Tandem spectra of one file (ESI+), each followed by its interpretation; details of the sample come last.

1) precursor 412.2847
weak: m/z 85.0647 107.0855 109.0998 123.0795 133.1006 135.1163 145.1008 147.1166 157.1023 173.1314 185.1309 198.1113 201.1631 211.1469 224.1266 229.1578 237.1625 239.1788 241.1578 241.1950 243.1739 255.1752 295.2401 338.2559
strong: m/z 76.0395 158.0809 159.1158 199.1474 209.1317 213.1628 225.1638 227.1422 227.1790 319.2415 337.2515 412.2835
The ion is C26H38NO3+. Possibly formed in the source.
Fragment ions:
- 76.0395 C2H6NO2+
- 85.0647 C5H9O+
- 107.0855 C8H11+
- 123.0795 C8H11O+
- 133.1006 C10H13+
- 135.1163 C10H15+
- 145.1008 C11H13+
- 147.1166 C11H15+
- 158.0809 C7H12NO3+
- 159.1158 C12H15+
- 173.1314 C13H17+
- 198.1113 C10H16NO3+
- 199.1474 C15H19+
- 201.1631 C15H21+
- 209.1317 C16H17+
- 213.1628 C16H21+
- 225.1638 C17H21+
- 227.1422 C16H19O+
- 227.1790 C17H23+
- 229.1578 C16H21O+
- 239.1788 C18H23+
- 241.1578 C17H21O+
- 241.1950 C18H25+
- 243.1739 C17H23O+
- 319.2415 C24H31+
- 337.2515 C24H33O+
- 412.2835 precursor

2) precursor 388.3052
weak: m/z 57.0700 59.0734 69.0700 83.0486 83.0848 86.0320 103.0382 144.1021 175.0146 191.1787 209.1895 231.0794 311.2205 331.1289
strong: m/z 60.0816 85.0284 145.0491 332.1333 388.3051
Lipid: CAR 14:0;O (C21H41NO5, [M+H]+).
Fragment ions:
- 57.0700 C4H9+
- 60.0816 C3H10N+
- 85.0284 C4H5O2+
- 144.1021 C7H14NO2+
- 145.0491 C6H9O4+
- 388.3051 precursor

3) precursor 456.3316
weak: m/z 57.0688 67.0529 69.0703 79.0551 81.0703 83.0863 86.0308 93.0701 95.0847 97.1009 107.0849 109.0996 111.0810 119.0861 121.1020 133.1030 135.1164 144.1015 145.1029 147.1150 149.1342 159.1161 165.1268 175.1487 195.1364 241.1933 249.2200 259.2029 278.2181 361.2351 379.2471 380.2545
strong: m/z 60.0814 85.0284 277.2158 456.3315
Lipid: CAR 18:2;O2 (C25H45NO6, [M+H]+).
Fragment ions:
- 57.0688 C4H9+
- 60.0814 C3H10N+
- 69.0703 C5H9+
- 79.0551 C6H7+
- 81.0703 C6H9+
- 83.0863 C6H11+
- 85.0284 C4H5O2+
- 93.0701 C7H9+
- 95.0847 C7H11+
- 97.1009 C7H13+
- 107.0849 C8H11+
- 111.0810 C7H11O+
- 119.0861 C9H11+
- 121.1020 C9H13+
- 135.1164 C10H15+
- 144.1015 C7H14NO2+
- 159.1161 C12H15+
- 165.1268 C11H17O+
- 175.1487 C13H19+
- 277.2158 C18H29O2+
- 379.2471 C22H35O5+
- 456.3315 precursor

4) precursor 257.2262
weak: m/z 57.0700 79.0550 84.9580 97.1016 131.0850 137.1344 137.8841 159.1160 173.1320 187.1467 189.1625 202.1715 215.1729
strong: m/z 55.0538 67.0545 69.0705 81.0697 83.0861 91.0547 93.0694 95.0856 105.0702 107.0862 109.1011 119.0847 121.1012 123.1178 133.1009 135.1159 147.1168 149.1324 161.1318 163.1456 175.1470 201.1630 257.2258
The ion is C19H29+.
Fragment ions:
- 55.0538 C4H7+
- 57.0700 C4H9+
- 67.0545 C5H7+
- 69.0705 C5H9+
- 79.0550 C6H7+
- 81.0697 C6H9+
- 83.0861 C6H11+
- 91.0547 C7H7+
- 93.0694 C7H9+
- 95.0856 C7H11+
- 97.1016 C7H13+
- 105.0702 C8H9+
- 107.0862 C8H11+
- 109.1011 C8H13+
- 119.0847 C9H11+
- 121.1012 C9H13+
- 131.0850 C10H11+
- 133.1009 C10H13+
- 135.1159 C10H15+
- 147.1168 C11H15+
- 149.1324 C11H17+
- 159.1160 C12H15+
- 161.1318 C12H17+
- 175.1470 C13H19+
- 201.1630 C15H21+
- 257.2258 precursor
Ranked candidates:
- Androstane-3,17-diol, CC12CCC3C(CCC4CC(O)CCC43C)C1CCC2O as [M+H-2H2O]+ (0.17)
- CC12CCCC1C1CC=C3CC(O)CCC3(C)C1CC2 as [M+H-H2O]+ (0.09)
- CC12CCCC=C1CCC1C2CCC2(C)C(O)CCC12 as [M+H-H2O]+ (0.09)
- not listed (0.65)

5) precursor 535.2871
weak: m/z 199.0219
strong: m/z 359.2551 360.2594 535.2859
Ion C27H44NaO9+, likely [M+Na]+ of C27H44O9; structure open. Class: Steroids and steroid derivatives.
Fragment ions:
- 359.2551 C21H36NaO3+
- 535.2859 precursor
Ranked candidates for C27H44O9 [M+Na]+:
- Pregnanetriol 3a-O-b-glucuronide, CC(O)C1(O)CCC2C3CCC4CC(OC5OC(C(=O)O)C(O)C(O)C5O)CCC4(C)C3CCC21C (0.09)
- CC(O)C1CCC2C3CC(O)C4CC(OC5OC(C(=O)O)C(O)C(O)C5O)CCC4(C)C3CCC12C (0.04)
- not listed (0.87)

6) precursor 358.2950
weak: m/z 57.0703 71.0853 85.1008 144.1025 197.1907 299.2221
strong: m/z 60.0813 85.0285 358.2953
Fragments are those of a acylcarnitine. Mass fits CAR 13:0, C20H39NO4, as [M+H]+. Branching and the place of the chain on the backbone are not determined.
Fragment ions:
- 60.0813 C3H10N+
- 71.0853 C5H11+
- 85.0285 C4H5O2+
- 197.1907 C13H25O+
- 299.2221 C17H31O4+
- 358.2953 precursor

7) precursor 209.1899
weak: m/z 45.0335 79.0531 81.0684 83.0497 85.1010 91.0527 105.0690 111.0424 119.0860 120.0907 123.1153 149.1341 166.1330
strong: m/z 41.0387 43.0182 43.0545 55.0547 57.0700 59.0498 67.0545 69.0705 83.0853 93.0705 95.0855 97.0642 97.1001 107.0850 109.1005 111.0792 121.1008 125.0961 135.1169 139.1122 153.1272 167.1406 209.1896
The ion is C14H25O+.
Fragment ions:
- 41.0387 C3H5+
- 43.0182 C2H3O+
- 43.0545 C3H7+
- 45.0335 C2H5O+
- 55.0547 C4H7+
- 57.0700 C4H9+
- 59.0498 C3H7O+
- 67.0545 C5H7+
- 69.0705 C5H9+
- 83.0497 C5H7O+
- 83.0853 C6H11+
- 85.1010 C6H13+
- 93.0705 C7H9+
- 95.0855 C7H11+
- 97.0642 C6H9O+
- 97.1001 C7H13+
- 105.0690 C8H9+
- 107.0850 C8H11+
- 109.1005 C8H13+
- 121.1008 C9H13+
- 125.0961 C8H13O+
- 135.1169 C10H15+
- 139.1122 C9H15O+
- 153.1272 C10H17O+
- 209.1896 precursor

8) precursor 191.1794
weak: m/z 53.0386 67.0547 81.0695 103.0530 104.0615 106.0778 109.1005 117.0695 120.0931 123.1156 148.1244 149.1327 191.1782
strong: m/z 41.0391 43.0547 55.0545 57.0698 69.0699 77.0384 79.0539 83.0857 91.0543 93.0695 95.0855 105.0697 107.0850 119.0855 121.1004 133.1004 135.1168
The ion is C14H23+.
Fragment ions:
- 41.0391 C3H5+
- 43.0547 C3H7+
- 55.0545 C4H7+
- 57.0698 C4H9+
- 67.0547 C5H7+
- 69.0699 C5H9+
- 77.0384 C6H5+
- 79.0539 C6H7+
- 81.0695 C6H9+
- 83.0857 C6H11+
- 91.0543 C7H7+
- 93.0695 C7H9+
- 95.0855 C7H11+
- 105.0697 C8H9+
- 107.0850 C8H11+
- 109.1005 C8H13+
- 119.0855 C9H11+
- 121.1004 C9H13+
- 133.1004 C10H13+
- 135.1168 C10H15+
- 149.1327 C11H17+
- 191.1782 precursor

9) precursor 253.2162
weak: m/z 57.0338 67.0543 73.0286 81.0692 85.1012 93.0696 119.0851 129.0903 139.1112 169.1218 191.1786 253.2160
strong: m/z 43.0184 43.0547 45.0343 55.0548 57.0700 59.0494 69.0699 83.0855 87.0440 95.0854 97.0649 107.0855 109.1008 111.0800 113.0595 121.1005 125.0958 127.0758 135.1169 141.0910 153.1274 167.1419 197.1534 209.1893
Ion C16H29O2+, likely [M+H]+ of C16H28O2; structure open.
Fragment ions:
- 43.0184 C2H3O+
- 43.0547 C3H7+
- 45.0343 C2H5O+
- 55.0548 C4H7+
- 57.0338 C3H5O+
- 57.0700 C4H9+
- 59.0494 C3H7O+
- 67.0543 C5H7+
- 69.0699 C5H9+
- 73.0286 C3H5O2+
- 81.0692 C6H9+
- 83.0855 C6H11+
- 85.1012 C6H13+
- 87.0440 C4H7O2+
- 93.0696 C7H9+
- 95.0854 C7H11+
- 97.0649 C6H9O+
- 107.0855 C8H11+
- 109.1008 C8H13+
- 111.0800 C7H11O+
- 113.0595 C6H9O2+
- 119.0851 C9H11+
- 121.1005 C9H13+
- 125.0958 C8H13O+
- 127.0758 C7H11O2+
- 129.0903 C7H13O2+
- 135.1169 C10H15+
- 139.1112 C9H15O+
- 141.0910 C8H13O2+
- 153.1274 C10H17O+
- 167.1419 C11H19O+
- 169.1218 C10H17O2+
- 191.1786 C14H23+
- 197.1534 C12H21O2+
- 209.1893 C14H25O+
- 253.2160 precursor

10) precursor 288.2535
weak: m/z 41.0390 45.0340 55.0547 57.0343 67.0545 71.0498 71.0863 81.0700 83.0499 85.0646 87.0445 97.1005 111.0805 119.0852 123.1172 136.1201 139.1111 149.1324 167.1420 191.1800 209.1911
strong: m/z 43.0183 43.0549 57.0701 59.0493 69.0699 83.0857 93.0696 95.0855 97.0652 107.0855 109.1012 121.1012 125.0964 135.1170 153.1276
Ion C16H34NO3+, likely [M+NH4]+ of C16H30O3; structure open.
Fragment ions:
- 41.0390 C3H5+
- 43.0183 C2H3O+
- 43.0549 C3H7+
- 45.0340 C2H5O+
- 55.0547 C4H7+
- 57.0343 C3H5O+
- 57.0701 C4H9+
- 59.0493 C3H7O+
- 67.0545 C5H7+
- 69.0699 C5H9+
- 81.0700 C6H9+
- 83.0857 C6H11+
- 93.0696 C7H9+
- 95.0855 C7H11+
- 97.0652 C6H9O+
- 97.1005 C7H13+
- 107.0855 C8H11+
- 109.1012 C8H13+
- 111.0805 C7H11O+
- 119.0852 C9H11+
- 121.1012 C9H13+
- 123.1172 C9H15+
- 125.0964 C8H13O+
- 135.1170 C10H15+
- 149.1324 C11H17+
- 153.1276 C10H17O+
Ranked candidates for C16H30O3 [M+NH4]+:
- 7-(2-hydroxyethoxy)-2,4,7,9-tetramethyldec-5-yn-4-ol, CC(C)CC(C)(O)C#CC(C)(CC(C)C)OCCO (0.18)
- not listed (0.82)

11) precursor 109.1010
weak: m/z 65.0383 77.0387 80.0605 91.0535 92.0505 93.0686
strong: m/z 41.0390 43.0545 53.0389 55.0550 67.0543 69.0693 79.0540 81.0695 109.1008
The ion is C8H13+. May be an in-source fragment of scan 10.
Fragment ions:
- 41.0390 C3H5+
- 43.0545 C3H7+
- 53.0389 C4H5+
- 55.0550 C4H7+
- 65.0383 C5H5+
- 67.0543 C5H7+
- 69.0693 C5H9+
- 79.0540 C6H7+
- 81.0695 C6H9+
- 109.1008 precursor

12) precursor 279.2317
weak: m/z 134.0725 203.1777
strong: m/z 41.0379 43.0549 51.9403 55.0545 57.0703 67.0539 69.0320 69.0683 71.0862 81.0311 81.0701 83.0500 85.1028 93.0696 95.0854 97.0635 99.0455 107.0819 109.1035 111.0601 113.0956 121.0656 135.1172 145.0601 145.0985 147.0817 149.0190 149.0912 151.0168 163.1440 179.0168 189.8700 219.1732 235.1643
The ion is C18H31O2+.
Fragment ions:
- 41.0379 C3H5+
- 43.0549 C3H7+
- 55.0545 C4H7+
- 57.0703 C4H9+
- 67.0539 C5H7+
- 71.0862 C5H11+
- 81.0701 C6H9+
- 83.0500 C5H7O+
- 93.0696 C7H9+
- 95.0854 C7H11+
- 113.0956 C7H13O+
- 121.0656 C8H9O+
- 135.1172 C10H15+
- 219.1732 C15H23O+

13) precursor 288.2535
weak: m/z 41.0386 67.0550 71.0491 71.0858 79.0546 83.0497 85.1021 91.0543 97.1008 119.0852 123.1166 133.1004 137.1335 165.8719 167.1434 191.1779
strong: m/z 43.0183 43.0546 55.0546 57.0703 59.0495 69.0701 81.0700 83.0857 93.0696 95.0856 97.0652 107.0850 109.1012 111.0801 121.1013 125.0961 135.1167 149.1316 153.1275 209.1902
Ion C16H34NO3+, likely [M+NH4]+ of C16H30O3; structure open.
Fragment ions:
- 41.0386 C3H5+
- 43.0183 C2H3O+
- 43.0546 C3H7+
- 55.0546 C4H7+
- 57.0703 C4H9+
- 59.0495 C3H7O+
- 69.0701 C5H9+
- 71.0491 C4H7O+
- 71.0858 C5H11+
- 79.0546 C6H7+
- 81.0700 C6H9+
- 83.0857 C6H11+
- 93.0696 C7H9+
- 95.0856 C7H11+
- 97.0652 C6H9O+
- 107.0850 C8H11+
- 109.1012 C8H13+
- 111.0801 C7H11O+
- 121.1013 C9H13+
- 123.1166 C9H15+
- 125.0961 C8H13O+
- 133.1004 C10H13+
- 135.1167 C10H15+
- 149.1316 C11H17+
- 153.1275 C10H17O+
- 209.1902 C14H25O+
Ranked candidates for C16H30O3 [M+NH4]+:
- 7-(2-hydroxyethoxy)-2,4,7,9-tetramethyldec-5-yn-4-ol, CC(C)CC(C)(O)C#CC(C)(CC(C)C)OCCO (0.18)
- not listed (0.82)

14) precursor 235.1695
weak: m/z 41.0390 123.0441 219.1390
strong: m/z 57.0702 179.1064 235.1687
[M+H]+ of 3,5-Ditert-butyl-4-hydroxybenzaldehyde (C15H22O2); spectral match. CC(C)(C)c1cc(C=O)cc(C(C)(C)C)c1O Ambiguous: Petasol (C=C(C)C1CC2(C)C(=CC1=O)CCC(O)C2C) fits too.
Fragment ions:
- 57.0702 C4H9+
- 123.0441 C7H7O2+
- 179.1064 C11H15O2+
- 235.1687 precursor

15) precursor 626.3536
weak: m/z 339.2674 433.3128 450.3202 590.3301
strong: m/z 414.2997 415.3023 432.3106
Ion C32H52NO11+, likely [M+H]+ of C32H51NO11; structure open.
Fragment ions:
- 339.2674 C24H35O+
- 414.2997 C26H40NO3+
- 432.3106 C26H42NO4+
- 450.3202 C26H44NO5+
Ranked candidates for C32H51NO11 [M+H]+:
- CC(CCC(=O)NCC(=O)O)C1CCC2C3CCC4CC(OC5OC(C(=O)O)C(O)C(O)C5O)CCC4(C)C3CC(O)C12C (in silico) (0.17)
- Glycochenodeoxycholic acid 3-glucuronide, CC(CCC(=O)NCC(=O)O)C1CCC2C3C(O)CC4CC(OC5OC(C(=O)O)C(O)C(O)C5O)CCC4(C)C3CCC12C (0.15)
- not listed (0.68)

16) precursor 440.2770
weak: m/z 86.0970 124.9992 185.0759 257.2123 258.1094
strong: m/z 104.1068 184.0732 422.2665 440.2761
LPC 12:0, C20H42NO7P, [M+H]+; lysophosphatidylcholine by its class-specific fragments.
Fragment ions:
- 86.0970 C5H12N+
- 104.1068 C5H14NO+
- 184.0732 C5H15NO4P+
- 422.2665 C20H41NO6P+
- 440.2761 precursor

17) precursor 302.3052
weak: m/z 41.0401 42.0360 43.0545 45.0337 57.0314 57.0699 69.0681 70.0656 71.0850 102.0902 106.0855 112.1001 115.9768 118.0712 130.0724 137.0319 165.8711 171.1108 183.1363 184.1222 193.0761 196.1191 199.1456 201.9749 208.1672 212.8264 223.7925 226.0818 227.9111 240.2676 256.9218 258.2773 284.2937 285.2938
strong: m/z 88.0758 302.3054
The ion is C18H40NO2+.
Fragment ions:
- 43.0545 C3H7+
- 45.0337 C2H5O+
- 57.0699 C4H9+
- 70.0656 C4H8N+
- 71.0850 C5H11+
- 88.0758 C4H10NO+
- 106.0855 C4H12NO2+
- 240.2676 C16H34N+
- 284.2937 C18H38NO+
- 302.3054 precursor
Ranked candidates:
- 2,2'-(Tetradecylimino)diethanol, CCCCCCCCCCCCCCN(CCO)CCO as [M+H]+ (0.37)
- stearic acid, CCCCCCCCCCCCCCCCCC(=O)O as [M+NH4]+ (0.28)
- not listed (0.35)

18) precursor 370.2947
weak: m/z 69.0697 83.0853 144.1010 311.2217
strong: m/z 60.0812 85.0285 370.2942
Lipid: CAR 14:1 (C21H39NO4, [M+H]+). Double-bond position and branching are not determined.
Fragment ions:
- 60.0812 C3H10N+
- 85.0285 C4H5O2+
- 144.1010 C7H14NO2+
- 311.2217 C18H31O4+
- 370.2942 precursor

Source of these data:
Sample origin: Homo sapiens
Instrument: 6545 Q-TOF LC/MS
Study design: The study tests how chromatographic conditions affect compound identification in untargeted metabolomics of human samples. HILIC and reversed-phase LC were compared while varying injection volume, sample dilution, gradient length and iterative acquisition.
Run details: dose: 05 uL injection
Title: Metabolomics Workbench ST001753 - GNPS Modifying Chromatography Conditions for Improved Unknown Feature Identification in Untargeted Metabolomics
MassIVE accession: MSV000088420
